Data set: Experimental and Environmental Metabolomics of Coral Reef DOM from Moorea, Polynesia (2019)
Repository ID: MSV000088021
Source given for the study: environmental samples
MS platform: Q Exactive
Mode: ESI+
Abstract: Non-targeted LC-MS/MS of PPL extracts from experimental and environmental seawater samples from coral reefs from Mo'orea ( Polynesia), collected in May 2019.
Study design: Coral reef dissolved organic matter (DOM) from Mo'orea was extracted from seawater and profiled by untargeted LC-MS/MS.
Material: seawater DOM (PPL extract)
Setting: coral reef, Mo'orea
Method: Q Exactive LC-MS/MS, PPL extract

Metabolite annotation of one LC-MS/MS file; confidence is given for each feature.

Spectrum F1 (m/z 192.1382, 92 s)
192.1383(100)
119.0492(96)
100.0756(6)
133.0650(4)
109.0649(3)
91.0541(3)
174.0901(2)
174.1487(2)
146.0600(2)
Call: Ion formula C12H18NO+; adduct and structure open. Likely class: Benzene and substituted derivatives.
Fragment ions: 100.0756 C5H10NO+ (C7H8 lost); 119.0492 C8H7O+ (C4H11N lost); 133.0650 C9H9O+ (C3H9N lost); 192.1383 precursor

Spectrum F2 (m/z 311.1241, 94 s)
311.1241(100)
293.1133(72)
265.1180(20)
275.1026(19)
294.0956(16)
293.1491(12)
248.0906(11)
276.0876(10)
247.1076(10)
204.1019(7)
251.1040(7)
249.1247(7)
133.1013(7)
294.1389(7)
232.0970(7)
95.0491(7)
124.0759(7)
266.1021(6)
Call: C14H19N2O6+; most likely C14H18N2O6 as [M+H]+. No structure assigned.
Fragment ions: 95.0491 C6H7O+; 124.0759 C7H10NO+ (C7H9NO5 lost); 133.1013 C10H13+ (C4H6N2O6 lost); 204.1019 C12H14NO2+ (C2H5NO4 lost); 232.0970 C13H14NO3+ (CH5NO3 lost); 247.1076 C13H15N2O3+ (CH2O2 + H2O lost); 265.1180 C13H17N2O4+ (CH2O2 lost); 266.1021 C13H16NO5+ (CH3NO lost); 275.1026 C14H15N2O4+ (2 H2O lost); 276.0876 C14H14NO5+ (H2O + NH3 lost); 293.1133 C14H17N2O5+ (H2O lost); 311.1241 precursor

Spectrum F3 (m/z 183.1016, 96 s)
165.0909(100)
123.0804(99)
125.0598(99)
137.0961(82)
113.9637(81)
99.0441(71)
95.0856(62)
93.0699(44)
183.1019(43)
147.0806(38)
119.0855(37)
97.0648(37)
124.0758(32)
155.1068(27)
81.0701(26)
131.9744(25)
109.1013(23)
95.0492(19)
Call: C10H15O3+; most likely C10H14O3 as [M+H]+. No structure assigned.
Fragment ions: 81.0701 C6H9+ (C4H6O3 lost); 93.0699 C7H9+ (C3H6O3 lost); 95.0492 C6H7O+ (C4H8O2 lost); 95.0856 C7H11+ (C3H4O3 lost); 97.0648 C6H9O+ (C4H6O2 lost); 99.0441 C5H7O2+ (C5H8O lost); 109.1013 C8H13+ (C2H2O3 lost); 119.0855 C9H11+ (CH2O2 + H2O lost); 123.0804 C8H11O+ (C2H4O2 lost); 125.0598 C7H9O2+ (C3H6O lost); 137.0961 C9H13O+ (CH2O2 lost); 147.0806 C10H11O+ (2 H2O lost); 155.1068 C9H15O2+ (CO lost); 165.0909 C10H13O2+ (H2O lost); 183.1019 precursor

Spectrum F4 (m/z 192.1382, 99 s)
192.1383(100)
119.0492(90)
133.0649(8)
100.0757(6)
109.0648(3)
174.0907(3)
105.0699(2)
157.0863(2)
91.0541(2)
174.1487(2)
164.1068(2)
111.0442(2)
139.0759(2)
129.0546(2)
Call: Ion formula C12H18NO+; adduct and structure open. Likely class: Benzene and substituted derivatives.
Fragment ions: 100.0757 C5H10NO+ (C7H8 lost); 119.0492 C8H7O+ (C4H11N lost); 133.0649 C9H9O+ (C3H9N lost); 192.1383 precursor

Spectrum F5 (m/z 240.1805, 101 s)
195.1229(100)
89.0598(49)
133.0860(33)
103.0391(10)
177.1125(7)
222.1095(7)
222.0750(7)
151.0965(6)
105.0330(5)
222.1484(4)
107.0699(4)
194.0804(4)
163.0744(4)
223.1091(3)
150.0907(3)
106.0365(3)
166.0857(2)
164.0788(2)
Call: C10H26NO5+; most likely C10H22O5 as [M+NH4]+. No structure assigned. Likely class: Organooxygen compounds.
Fragment ions: 89.0598 C4H9O2+ (C6H17NO3 lost); 103.0391 C4H7O3+ (C6H19NO2 lost); 151.0965 C6H15O4+ (C4H11NO lost); 177.1125 C8H17O4+ (C2H9NO lost); 195.1229 C8H19O5+ (C2H7N lost)
Structure candidates for C10H22O5 [M+NH4]+, most likely first: 3,6,9,12-Tetraoxatetradecan-1-ol, CCOCCOCCOCCOCCO (0.43); other (0.57)

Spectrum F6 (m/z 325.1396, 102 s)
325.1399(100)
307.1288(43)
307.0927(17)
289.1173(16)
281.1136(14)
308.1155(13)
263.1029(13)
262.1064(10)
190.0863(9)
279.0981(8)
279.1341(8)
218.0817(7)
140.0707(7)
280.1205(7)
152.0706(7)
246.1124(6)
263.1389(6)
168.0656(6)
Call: Ion formula C15H21N2O6+; adduct and structure open.
Fragment ions: 140.0707 C7H10NO2+ (C8H11NO4 lost); 152.0706 C8H10NO2+ (C7H11NO4 lost); 168.0656 C8H10NO3+ (C7H11NO3 lost); 190.0863 C11H12NO2+ (C4H9NO4 lost); 218.0817 C12H12NO3+ (C3H9NO3 lost); 246.1124 C14H16NO3+ (CH5NO3 lost); 263.1029 C13H15N2O4+ (C2H6O2 lost); 263.1389 C14H19N2O3+ (CH2O3 lost); 279.0981 C13H15N2O5+ (C2H6O lost); 279.1341 C14H19N2O4+ (CH2O2 lost); 281.1136 C13H17N2O5+ (C2H4O lost); 307.1288 C15H19N2O5+ (H2O lost); 325.1399 precursor

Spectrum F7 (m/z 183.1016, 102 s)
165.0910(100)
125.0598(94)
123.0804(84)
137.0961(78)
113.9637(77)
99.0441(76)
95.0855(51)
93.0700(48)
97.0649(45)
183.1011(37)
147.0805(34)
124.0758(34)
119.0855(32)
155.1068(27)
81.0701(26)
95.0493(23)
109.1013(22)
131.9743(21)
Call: C10H15O3+; most likely C10H14O3 as [M+H]+. No structure assigned.
Fragment ions: 81.0701 C6H9+ (C4H6O3 lost); 93.0700 C7H9+ (C3H6O3 lost); 95.0493 C6H7O+ (C4H8O2 lost); 95.0855 C7H11+ (C3H4O3 lost); 97.0649 C6H9O+ (C4H6O2 lost); 99.0441 C5H7O2+ (C5H8O lost); 109.1013 C8H13+ (C2H2O3 lost); 119.0855 C9H11+ (CH2O2 + H2O lost); 123.0804 C8H11O+ (C2H4O2 lost); 125.0598 C7H9O2+ (C3H6O lost); 137.0961 C9H13O+ (CH2O2 lost); 147.0805 C10H11O+ (2 H2O lost); 155.1068 C9H15O2+ (CO lost); 165.0910 C10H13O2+ (H2O lost); 183.1011 precursor

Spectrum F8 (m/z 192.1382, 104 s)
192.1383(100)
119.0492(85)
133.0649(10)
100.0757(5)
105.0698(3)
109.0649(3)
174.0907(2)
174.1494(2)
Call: Ion formula C12H18NO+; adduct and structure open. Likely class: Benzene and substituted derivatives.
Fragment ions: 100.0757 C5H10NO+ (C7H8 lost); 119.0492 C8H7O+ (C4H11N lost); 133.0649 C9H9O+ (C3H9N lost); 192.1383 precursor

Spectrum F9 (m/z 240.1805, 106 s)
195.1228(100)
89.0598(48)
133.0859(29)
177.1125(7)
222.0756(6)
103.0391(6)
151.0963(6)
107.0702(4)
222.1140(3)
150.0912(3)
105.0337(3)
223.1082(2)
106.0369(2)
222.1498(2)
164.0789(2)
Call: C10H26NO5+; most likely C10H22O5 as [M+NH4]+. No structure assigned. Likely class: Organooxygen compounds.
Fragment ions: 89.0598 C4H9O2+ (C6H17NO3 lost); 103.0391 C4H7O3+ (C6H19NO2 lost); 107.0702 C4H11O3+ (C6H15NO2 lost); 151.0963 C6H15O4+ (C4H11NO lost); 177.1125 C8H17O4+ (C2H9NO lost); 195.1228 C8H19O5+ (C2H7N lost)
Structure candidates for C10H22O5 [M+NH4]+, most likely first: 3,6,9,12-Tetraoxatetradecan-1-ol, CCOCCOCCOCCOCCO (0.43); other (0.57)

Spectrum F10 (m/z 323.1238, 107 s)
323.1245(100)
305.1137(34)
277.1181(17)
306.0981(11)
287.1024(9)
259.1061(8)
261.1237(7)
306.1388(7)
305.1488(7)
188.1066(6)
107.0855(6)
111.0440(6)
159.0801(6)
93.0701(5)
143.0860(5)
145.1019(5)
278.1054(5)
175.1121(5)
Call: Ion formula C15H19N2O6+; adduct and structure open.
Fragment ions: 93.0701 C7H9+; 107.0855 C8H11+; 111.0440 C6H7O2+; 143.0860 C11H11+ (C4H8N2O6 lost); 145.1019 C11H13+ (C4H6N2O6 lost); 159.0801 C11H11O+ (C4H8N2O5 lost); 175.1121 C12H15O+ (C3H4N2O5 lost); 188.1066 C12H14NO+ (C3H5NO5 lost); 259.1061 C11H17NO6+•; 261.1237 C14H17N2O3+ (CH2O3 lost); 277.1181 C14H17N2O4+ (CH2O2 lost); 287.1024 C15H15N2O4+ (2 H2O lost); 305.1137 C15H17N2O5+ (H2O lost); 306.0981 C15H16NO6+ (NH3 lost); 323.1245 precursor

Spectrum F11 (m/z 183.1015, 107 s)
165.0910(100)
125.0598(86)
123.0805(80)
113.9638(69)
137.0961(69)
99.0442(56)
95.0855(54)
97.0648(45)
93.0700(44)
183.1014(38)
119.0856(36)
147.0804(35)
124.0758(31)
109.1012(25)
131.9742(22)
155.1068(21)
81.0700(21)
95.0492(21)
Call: C10H15O3+; most likely C10H14O3 as [M+H]+. No structure assigned.
Fragment ions: 81.0700 C6H9+ (C4H6O3 lost); 93.0700 C7H9+ (C3H6O3 lost); 95.0492 C6H7O+ (C4H8O2 lost); 95.0855 C7H11+ (C3H4O3 lost); 97.0648 C6H9O+ (C4H6O2 lost); 99.0442 C5H7O2+ (C5H8O lost); 109.1012 C8H13+ (C2H2O3 lost); 119.0856 C9H11+ (CH2O2 + H2O lost); 123.0805 C8H11O+ (C2H4O2 lost); 125.0598 C7H9O2+ (C3H6O lost); 137.0961 C9H13O+ (CH2O2 lost); 147.0804 C10H11O+ (2 H2O lost); 155.1068 C9H15O2+ (CO lost); 165.0910 C10H13O2+ (H2O lost); 183.1014 precursor

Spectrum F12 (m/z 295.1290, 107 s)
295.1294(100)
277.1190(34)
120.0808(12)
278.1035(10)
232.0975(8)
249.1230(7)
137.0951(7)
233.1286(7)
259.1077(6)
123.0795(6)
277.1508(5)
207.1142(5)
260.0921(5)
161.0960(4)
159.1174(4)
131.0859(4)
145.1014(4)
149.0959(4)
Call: Ion formula C14H19N2O5+; adduct and structure open.
Fragment ions: 120.0808 C8H10N+ (C6H9NO5 lost); 131.0859 C10H11+ (C4H8N2O5 lost); 145.1014 C11H13+ (C3H6N2O5 lost); 149.0959 C10H13O+ (C4H6N2O4 lost); 159.1174 C12H15+ (C2H4N2O5 lost); 161.0960 C11H13O+ (C3H6N2O4 lost); 232.0975 C13H14NO3+ (CH5NO2 lost); 233.1286 C13H17N2O2+ (CH2O3 lost); 249.1230 C13H17N2O3+ (CH2O2 lost); 259.1077 C14H15N2O3+ (2 H2O lost); 260.0921 C14H14NO4+ (H2O + NH3 lost); 277.1190 C14H17N2O4+ (H2O lost); 295.1294 precursor
Structure candidates, most likely first: Glutamylphenylalanine, NC(CCC(=O)NC(Cc1ccccc1)C(=O)O)C(=O)O as [M+H]+ (0.16); NC(CCC(=O)C1(CC(N)C(=O)O)C=CC(O)=CC1)C(=O)O as [M+H-H2O]+ (0.04); other (0.80)
